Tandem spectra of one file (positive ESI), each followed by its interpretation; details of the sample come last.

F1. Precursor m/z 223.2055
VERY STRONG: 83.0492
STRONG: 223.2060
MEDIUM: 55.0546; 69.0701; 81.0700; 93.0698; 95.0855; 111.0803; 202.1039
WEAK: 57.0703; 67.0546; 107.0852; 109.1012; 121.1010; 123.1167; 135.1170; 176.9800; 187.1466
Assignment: The ion is C15H27O+. Eluted at 5.2 min.
Annotated peaks: 55.0546 = C4H7+ | 57.0703 = C4H9+ | 67.0546 = C5H7+ | 69.0701 = C5H9+ | 81.0700 = C6H9+ | 83.0492 = C5H7O+ | 93.0698 = C7H9+ | 95.0855 = C7H11+ | 107.0852 = C8H11+ | 109.1012 = C8H13+ | 111.0803 = C7H11O+ | 121.1010 = C9H13+ | 123.1167 = C9H15+ | 135.1170 = C10H15+ (loss of C5H12O) | 223.2060 = precursor

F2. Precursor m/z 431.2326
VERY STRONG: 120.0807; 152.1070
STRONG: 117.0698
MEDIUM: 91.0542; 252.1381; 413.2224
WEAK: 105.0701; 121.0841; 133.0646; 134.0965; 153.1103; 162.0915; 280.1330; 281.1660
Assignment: C27H31N2O3+; most likely C27H30N2O3 as [M+H]+. No structure assigned. Class: Carboxylic acids and derivatives. Eluted at 5.3 min.
Structure candidates for C27H30N2O3 [M+H]+, most likely first: O=C(CCc1ccccc1)NC(Cc1ccccc1)C(=O)NC(CO)Cc1ccccc1 (in silico) (0.23) | none of these (0.77)
Annotated peaks: 91.0542 = C7H7+ | 117.0698 = C9H9+ | 120.0807 = C8H10N+ | 134.0965 = C9H12N+ | 152.1070 = C9H14NO+ | 162.0915 = C10H12NO+ | 252.1381 = C17H18NO+ | 413.2224 = C27H29N2O2+ (loss of H2O)

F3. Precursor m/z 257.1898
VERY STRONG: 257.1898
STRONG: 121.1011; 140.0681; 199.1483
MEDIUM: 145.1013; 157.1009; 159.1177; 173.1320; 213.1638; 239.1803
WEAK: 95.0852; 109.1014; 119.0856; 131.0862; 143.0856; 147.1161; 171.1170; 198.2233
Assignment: The ion is C18H25O+. Class: Prenol lipids. Eluted at 5.3 min.
Structure candidates for C18H26O2 [M+H-H2O]+, most likely first: CC(=O)C=CC=C(C)C=CC1=C(C)C(O)CCC1(C)C (0.15) | CC(=O)C=CC=C(C)C=CC1C(C)=CC(O)CC1(C)C (0.11) | none of these (0.74)
Annotated peaks: 95.0852 = C7H11+ | 109.1014 = C8H13+ | 119.0856 = C9H11+ | 121.1011 = C9H13+ | 131.0862 = C10H11+ | 143.0856 = C11H11+ | 145.1013 = C11H13+ | 147.1161 = C11H15+ | 157.1009 = C12H13+ | 159.1177 = C12H15+ (loss of C6H10O) | 171.1170 = C13H15+ (loss of C5H10O) | 173.1320 = C13H17+ (loss of C5H8O) | 199.1483 = C15H19+ (loss of C3H6O) | 213.1638 = C16H21+ (loss of C2H4O) | 239.1803 = C18H23+ (loss of H2O) | 257.1898 = precursor

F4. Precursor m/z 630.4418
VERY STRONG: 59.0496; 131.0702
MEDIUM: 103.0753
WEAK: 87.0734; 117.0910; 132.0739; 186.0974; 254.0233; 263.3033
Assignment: C30H64NO12+; most likely C30H60O12 as [M+NH4]+. No structure assigned. Eluted at 5.3 min.
Structure candidates for C30H60O12 [M+NH4]+, most likely first: CC(O)COC(C)COC(C)COC(C)COC(C)COC(C)COC(C)COC(C)COC(C)COC(C)C(=O)O (in silico) (0.11) | CC(O)COC(C)COC(C)COC(C)COC(C)COC(C)COC(C)COC(C)COC(C)COCCC(=O)O (0.04) | none of these (0.85)
Annotated peaks: 59.0496 = C3H7O+ | 103.0753 = C5H11O2+ | 117.0910 = C6H13O2+ | 131.0702 = C6H11O3+

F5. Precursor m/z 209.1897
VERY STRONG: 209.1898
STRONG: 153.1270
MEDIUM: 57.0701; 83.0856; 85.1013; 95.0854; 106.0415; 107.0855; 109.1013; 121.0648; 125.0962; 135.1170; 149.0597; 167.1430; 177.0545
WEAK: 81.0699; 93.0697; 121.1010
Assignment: The ion is C14H25O+. Eluted at 5.3 min.
Annotated peaks: 57.0701 = C4H9+ | 81.0699 = C6H9+ | 83.0856 = C6H11+ | 85.1013 = C6H13+ | 93.0697 = C7H9+ | 95.0854 = C7H11+ | 107.0855 = C8H11+ | 109.1013 = C8H13+ | 121.1010 = C9H13+ (loss of C5H12O) | 125.0962 = C8H13O+ (loss of C6H12) | 135.1170 = C10H15+ (loss of C4H10O) | 153.1270 = C10H17O+ (loss of C4H8) | 167.1430 = C11H19O+ (loss of C3H6) | 209.1898 = precursor

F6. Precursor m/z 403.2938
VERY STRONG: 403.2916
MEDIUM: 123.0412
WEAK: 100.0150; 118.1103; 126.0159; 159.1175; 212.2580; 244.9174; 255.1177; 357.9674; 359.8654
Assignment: Unknown. Eluted at 5.3 min.

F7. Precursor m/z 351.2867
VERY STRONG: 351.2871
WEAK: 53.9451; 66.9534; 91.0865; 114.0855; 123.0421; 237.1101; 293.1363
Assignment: No annotation. Eluted at 5.4 min.

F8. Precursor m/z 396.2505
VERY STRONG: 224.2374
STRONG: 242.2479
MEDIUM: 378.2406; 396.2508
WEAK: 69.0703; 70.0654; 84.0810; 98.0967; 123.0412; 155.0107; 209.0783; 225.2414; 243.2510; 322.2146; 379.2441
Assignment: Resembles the [M+H]+ spectrum of LPE O-16:1 (m/z 438.2979); the precursor differs by -C3H6. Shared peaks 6, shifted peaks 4. So [M+H]+ of C18H38NO6P. Reads as C3H6 fewer (shorter chain). Treat the relationship as a lead only. Eluted at 5.4 min.
Annotated peaks: 69.0703 = C5H9+ | 84.0810 = C5H10N+ | 98.0967 = C6H12N+ | 155.0107 = C3H8O5P+ | 224.2374 = C15H30N+ | 242.2479 = C15H32NO+ | 322.2146 = C15H33NO4P+ (loss of C3H6O2) | 378.2406 = C18H37NO5P+ (loss of H2O) | 396.2508 = precursor

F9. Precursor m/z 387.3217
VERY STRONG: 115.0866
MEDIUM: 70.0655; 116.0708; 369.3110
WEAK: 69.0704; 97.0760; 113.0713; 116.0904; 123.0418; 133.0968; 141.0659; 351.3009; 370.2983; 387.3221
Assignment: [M+H]+ of C21H42N2O4. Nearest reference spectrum 3-hydroxyhexadecanoyl ornithine, CCCCCCCCCCCCCC(O)CC(=O)NC(CCCN)C(=O)O; the fit is partial, so an isomer is as likely. Alternative with the same formula: (3-hydroxypentadecanoyl)lysine. Eluted at 5.5 min.
Annotated peaks: 69.0704 = C5H9+ | 70.0655 = C4H8N+ | 113.0713 = C5H9N2O+ | 115.0866 = C5H11N2O+ | 116.0708 = C5H10NO2+ | 133.0968 = C5H13N2O2+ | 351.3009 = C21H39N2O2+ (loss of 2 H2O) | 369.3110 = C21H41N2O3+ (loss of H2O) | 387.3221 = precursor

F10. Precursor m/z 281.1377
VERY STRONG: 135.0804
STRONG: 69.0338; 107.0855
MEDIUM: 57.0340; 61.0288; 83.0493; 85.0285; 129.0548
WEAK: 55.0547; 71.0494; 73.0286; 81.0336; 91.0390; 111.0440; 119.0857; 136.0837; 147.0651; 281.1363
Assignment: The ion is C15H21O5+. Eluted at 5.5 min.
Structure candidates for C15H22O6 [M+H-H2O]+, most likely first: Cc1ccc(C2OC(CO)C(O)C(C(O)CO)O2)cc1C (0.27) | Cc1ccc(C2OCC(O)C(C(O)C(O)CO)O2)cc1C (0.09) | Cc1ccc(C2OCC(O)C(C(O)C(O)CO)O2)c(C)c1 (0.07) | none of these (0.57)
Annotated peaks: 55.0547 = C4H7+ | 57.0340 = C3H5O+ | 61.0288 = C2H5O2+ | 69.0338 = C4H5O+ | 71.0494 = C4H7O+ | 81.0336 = C5H5O+ | 83.0493 = C5H7O+ | 85.0285 = C4H5O2+ | 91.0390 = C3H7O3+ | 107.0855 = C8H11+ | 111.0440 = C6H7O2+ | 119.0857 = C9H11+ | 129.0548 = C6H9O3+ | 135.0804 = C9H11O+ | 147.0651 = C6H11O4+ | 281.1363 = precursor

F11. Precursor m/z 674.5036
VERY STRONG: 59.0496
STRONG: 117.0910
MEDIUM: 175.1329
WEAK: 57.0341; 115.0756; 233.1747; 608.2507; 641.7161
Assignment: [M+NH4]+ of C33H68O12: PPG (11), CC(O)COC(C)COC(C)COC(C)COC(C)COC(C)COC(C)COC(C)COC(C)COC(C)COC(C)CO. Class: Organooxygen compounds. Eluted at 5.5 min.
Structure candidates for C33H68O12 [M+NH4]+, most likely first: PPG (11), CC(O)COC(C)COC(C)COC(C)COC(C)COC(C)COC(C)COC(C)COC(C)COC(C)COC(C)CO (0.94) | none of these (0.06)
Annotated peaks: 57.0341 = C3H5O+ | 59.0496 = C3H7O+ | 117.0910 = C6H13O2+ | 175.1329 = C9H19O3+

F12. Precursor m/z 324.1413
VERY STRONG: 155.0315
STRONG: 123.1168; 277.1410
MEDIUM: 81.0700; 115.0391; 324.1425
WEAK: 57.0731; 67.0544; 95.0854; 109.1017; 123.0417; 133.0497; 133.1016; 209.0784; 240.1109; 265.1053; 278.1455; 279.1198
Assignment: C14H23NNaO6+; most likely C14H23NO6 as [M+Na]+. No structure assigned. Class: Fatty Acyls. Eluted at 5.5 min.
Annotated peaks: 81.0700 = C6H9+ | 95.0854 = C7H11+ | 115.0391 = C5H7O3+ | 123.1168 = C9H15+ | 155.0315 = C5H8NaO4+ | 265.1053 = C12H18NaO5+ (loss of C2H5NO) | 279.1198 = C13H20NaO5+ (loss of CH3NO) | 324.1425 = precursor

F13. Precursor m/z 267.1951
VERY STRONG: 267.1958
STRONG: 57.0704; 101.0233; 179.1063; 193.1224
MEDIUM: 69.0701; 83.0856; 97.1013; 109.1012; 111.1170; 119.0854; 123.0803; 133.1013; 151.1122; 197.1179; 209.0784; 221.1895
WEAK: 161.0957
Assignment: The ion is C16H27O3+. Eluted at 5.6 min.
Annotated peaks: 57.0704 = C4H9+ | 69.0701 = C5H9+ | 83.0856 = C6H11+ | 97.1013 = C7H13+ | 101.0233 = C4H5O3+ | 109.1012 = C8H13+ | 111.1170 = C8H15+ | 119.0854 = C9H11+ | 123.0803 = C8H11O+ | 133.1013 = C10H13+ | 151.1122 = C10H15O+ | 179.1063 = C11H15O2+ (loss of C5H12O) | 193.1224 = C12H17O2+ (loss of C4H10O) | 197.1179 = C11H17O3+ (loss of C5H10) | 221.1895 = C15H25O+ (loss of CH2O2) | 267.1958 = precursor

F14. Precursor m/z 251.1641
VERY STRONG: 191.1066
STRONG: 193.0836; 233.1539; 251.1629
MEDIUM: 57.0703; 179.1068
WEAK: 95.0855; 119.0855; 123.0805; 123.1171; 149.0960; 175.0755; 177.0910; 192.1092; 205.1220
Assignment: C15H23O3+; most likely C15H22O3 as [M+H]+. No structure assigned. Eluted at 5.7 min.
Annotated peaks: 57.0703 = C4H9+ | 95.0855 = C7H11+ | 123.0805 = C8H11O+ | 123.1171 = C9H15+ | 149.0960 = C10H13O+ | 177.0910 = C11H13O2+ (loss of C4H10O) | 179.1068 = C11H15O2+ (loss of C4H8O) | 191.1066 = C12H15O2+ (loss of C3H8O) | 205.1220 = C13H17O2+ (loss of C2H6O) | 233.1539 = C15H21O2+ (loss of H2O) | 251.1629 = precursor

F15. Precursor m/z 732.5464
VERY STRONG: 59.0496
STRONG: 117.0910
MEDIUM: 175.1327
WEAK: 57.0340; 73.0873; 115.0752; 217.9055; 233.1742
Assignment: [M+NH4]+ of C36H74O13: PPG (12), CC(O)COC(C)COC(C)COC(C)COC(C)COC(C)COC(C)COC(C)COC(C)COC(C)COC(C)COC(C)CO. Class: Organooxygen compounds. Eluted at 5.8 min.
Structure candidates for C36H74O13 [M+NH4]+, most likely first: PPG (12), CC(O)COC(C)COC(C)COC(C)COC(C)COC(C)COC(C)COC(C)COC(C)COC(C)COC(C)COC(C)CO (0.95) | none of these (0.05)
Annotated peaks: 57.0340 = C3H5O+ | 59.0496 = C3H7O+ | 115.0752 = C6H11O2+ | 117.0910 = C6H13O2+ | 175.1327 = C9H19O3+ | 233.1742 = C12H25O4+

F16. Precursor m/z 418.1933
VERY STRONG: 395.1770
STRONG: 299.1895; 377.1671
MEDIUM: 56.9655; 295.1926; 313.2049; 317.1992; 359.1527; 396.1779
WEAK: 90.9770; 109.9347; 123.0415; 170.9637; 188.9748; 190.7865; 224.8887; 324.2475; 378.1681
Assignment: No confident match or formula. Eluted at 5.9 min.

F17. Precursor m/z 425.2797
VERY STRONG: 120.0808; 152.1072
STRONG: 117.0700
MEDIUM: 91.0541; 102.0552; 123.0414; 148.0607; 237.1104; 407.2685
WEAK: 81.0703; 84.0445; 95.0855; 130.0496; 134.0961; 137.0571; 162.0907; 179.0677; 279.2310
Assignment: C26H37N2O3+; most likely C26H36N2O3 as [M+H]+. No structure assigned. Class: Carboxylic acids and derivatives. Eluted at 5.9 min.
Structure candidates for C26H36N2O3 [M+H]+, most likely first: CCCCCCCC(=O)NC(Cc1ccccc1)C(=O)NC(CO)Cc1ccccc1 (in silico) (0.20) | none of these (0.80)
Annotated peaks: 81.0703 = C6H9+ | 84.0445 = C4H6NO+ | 91.0541 = C7H7+ | 95.0855 = C7H11+ | 102.0552 = C4H8NO2+ | 117.0700 = C9H9+ | 120.0808 = C8H10N+ | 130.0496 = C5H8NO3+ | 134.0961 = C9H12N+ | 152.1072 = C9H14NO+ | 162.0907 = C10H12NO+ | 279.2310 = C18H31O2+ | 407.2685 = C26H35N2O2+ (loss of H2O)

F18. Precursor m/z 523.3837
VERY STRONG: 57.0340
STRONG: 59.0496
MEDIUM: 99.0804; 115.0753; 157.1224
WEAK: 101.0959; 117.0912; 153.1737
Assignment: The ion is C27H55O9+. Class: Organooxygen compounds. Eluted at 5.9 min.
Annotated peaks: 57.0340 = C3H5O+ | 59.0496 = C3H7O+ | 99.0804 = C6H11O+ | 101.0959 = C6H13O+ | 115.0753 = C6H11O2+ | 117.0912 = C6H13O2+ | 157.1224 = C9H17O2+

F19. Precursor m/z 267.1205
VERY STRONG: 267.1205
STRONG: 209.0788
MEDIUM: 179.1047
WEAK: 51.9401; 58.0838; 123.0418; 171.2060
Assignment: The ion is C12H20NaO5+. Eluted at 6.0 min.
Annotated peaks: 123.0418 = C5H8NaO2+ | 179.1047 = C9H16NaO2+ (loss of C3H4O3) | 209.0788 = C9H14NaO4+ (loss of C3H6O) | 267.1205 = precursor

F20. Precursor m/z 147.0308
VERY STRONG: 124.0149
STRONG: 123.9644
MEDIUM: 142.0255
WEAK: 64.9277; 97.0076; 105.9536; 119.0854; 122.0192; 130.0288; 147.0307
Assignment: Unknown. Eluted at 6.1 min.

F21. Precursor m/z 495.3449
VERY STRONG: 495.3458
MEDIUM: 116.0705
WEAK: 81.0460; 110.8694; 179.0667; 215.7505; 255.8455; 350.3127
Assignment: Unassigned. Eluted at 6.1 min.

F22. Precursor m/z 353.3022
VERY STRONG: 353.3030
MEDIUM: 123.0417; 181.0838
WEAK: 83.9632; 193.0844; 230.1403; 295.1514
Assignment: Not annotated. Eluted at 6.2 min.

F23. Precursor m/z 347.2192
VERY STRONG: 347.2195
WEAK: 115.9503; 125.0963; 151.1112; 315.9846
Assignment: The ion is C19H32NaO4+. This ion alone may not settle the call. Eluted at 6.2 min.
Annotated peaks: 125.0963 = C8H13O+ | 151.1112 = C10H15O+ | 347.2195 = precursor

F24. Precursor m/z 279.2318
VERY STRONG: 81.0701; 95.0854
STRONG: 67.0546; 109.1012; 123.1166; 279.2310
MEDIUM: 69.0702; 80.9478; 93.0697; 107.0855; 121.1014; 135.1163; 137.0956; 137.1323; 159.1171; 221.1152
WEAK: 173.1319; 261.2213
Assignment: The ion is C18H31O2+. Class: Fatty Acyls. Eluted at 6.2 min.
Annotated peaks: 67.0546 = C5H7+ | 69.0702 = C5H9+ | 81.0701 = C6H9+ | 93.0697 = C7H9+ | 95.0854 = C7H11+ | 107.0855 = C8H11+ | 109.1012 = C8H13+ | 121.1014 = C9H13+ | 123.1166 = C9H15+ | 135.1163 = C10H15+ | 137.0956 = C9H13O+ | 137.1323 = C10H17+ | 261.2213 = C18H29O+ (loss of H2O) | 279.2310 = precursor

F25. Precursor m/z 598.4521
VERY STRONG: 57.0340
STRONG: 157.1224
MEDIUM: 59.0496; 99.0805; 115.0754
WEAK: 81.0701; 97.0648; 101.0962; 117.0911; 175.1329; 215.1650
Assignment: C30H64NO10+; most likely C30H60O10 as [M+NH4]+. No structure assigned. Class: Organooxygen compounds. Eluted at 6.3 min.
Structure candidates for C30H60O10 [M+NH4]+, most likely first: C=CCOCC(C)OCC(C)OCC(C)OCC(C)OCC(C)OCC(C)OCC(C)OCC(C)OCC(C)O (in silico) (0.18) | C=CCOC(C)COC(C)COC(C)COC(C)COC(C)COC(C)COC(C)COC(C)COC(C)CO (in silico) (0.05) | none of these (0.77)
Annotated peaks: 57.0340 = C3H5O+ | 59.0496 = C3H7O+ | 81.0701 = C6H9+ | 99.0805 = C6H11O+ | 101.0962 = C6H13O+ | 115.0754 = C6H11O2+ | 117.0911 = C6H13O2+ | 157.1224 = C9H17O2+ | 215.1650 = C12H23O3+

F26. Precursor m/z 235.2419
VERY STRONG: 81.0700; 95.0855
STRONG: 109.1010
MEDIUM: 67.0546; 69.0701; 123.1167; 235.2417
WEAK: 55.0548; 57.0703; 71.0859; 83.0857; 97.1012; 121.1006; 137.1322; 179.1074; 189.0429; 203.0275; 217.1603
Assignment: The ion is C17H31+. Eluted at 6.4 min.
Structure candidates, most likely first: heptadeca-8,10-dien-7-ol, CCCCCCC=CC=CC(O)CCCCCC as [M+H-H2O]+ (0.07) | heptadeca-9,11-dien-8-ol, CCCCCC=CC=CC(O)CCCCCCC as [M+H-H2O]+ (0.07) | heptadeca-7,9-dien-6-ol, CCCCCCCC=CC=CC(O)CCCCC as [M+H-H2O]+ (0.07) | 3Z,6Z,9Z-Heptadecatriene, CCC=CCC=CCC=CCCCCCCC as [M+H]+ (0.07) | none of these (0.72)
Annotated peaks: 55.0548 = C4H7+ | 57.0703 = C4H9+ | 67.0546 = C5H7+ | 69.0701 = C5H9+ | 71.0859 = C5H11+ | 81.0700 = C6H9+ | 83.0857 = C6H11+ | 95.0855 = C7H11+ | 97.1012 = C7H13+ | 109.1010 = C8H13+ | 121.1006 = C9H13+ | 123.1167 = C9H15+ | 137.1322 = C10H17+ (loss of C7H14) | 235.2417 = precursor

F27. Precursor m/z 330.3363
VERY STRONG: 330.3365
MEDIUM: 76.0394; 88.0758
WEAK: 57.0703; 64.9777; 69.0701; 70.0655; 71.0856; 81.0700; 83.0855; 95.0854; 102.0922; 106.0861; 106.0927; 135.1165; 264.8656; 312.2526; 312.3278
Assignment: The ion is C20H44NO2+. Eluted at 6.4 min.
Annotated peaks: 57.0703 = C4H9+ | 69.0701 = C5H9+ | 71.0856 = C5H11+ | 81.0700 = C6H9+ | 83.0855 = C6H11+ | 95.0854 = C7H11+ | 135.1165 = C10H15+ | 330.3365 = precursor

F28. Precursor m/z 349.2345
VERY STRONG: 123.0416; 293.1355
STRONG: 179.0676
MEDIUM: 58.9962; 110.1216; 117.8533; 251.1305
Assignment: Not annotated. Eluted at 6.4 min.

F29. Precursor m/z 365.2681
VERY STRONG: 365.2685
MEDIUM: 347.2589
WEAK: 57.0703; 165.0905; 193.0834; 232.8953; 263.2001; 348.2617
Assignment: C22H37O4+; most likely C22H36O4 as [M+H]+. No structure assigned. Eluted at 6.4 min.
Annotated peaks: 57.0703 = C4H9+ | 165.0905 = C10H13O2+ | 263.2001 = C17H27O2+ | 347.2589 = C22H35O3+ (loss of H2O) | 365.2685 = precursor

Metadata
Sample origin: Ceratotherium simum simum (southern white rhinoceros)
Mass spectrometer: Q Exactive
Preparation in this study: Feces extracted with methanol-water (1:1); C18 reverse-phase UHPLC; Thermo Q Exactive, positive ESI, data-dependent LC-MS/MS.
This injection: sex: female; health: healthy; material: feces; setting: zoo; method: C18 reverse phase, positive ESI, Q Exactive; latitude and longitude as deposited: 32.88 N, 117.23 W; extract: methanol-water (1:1)
Project: SD Zoo - Rhino fecal samples 2019
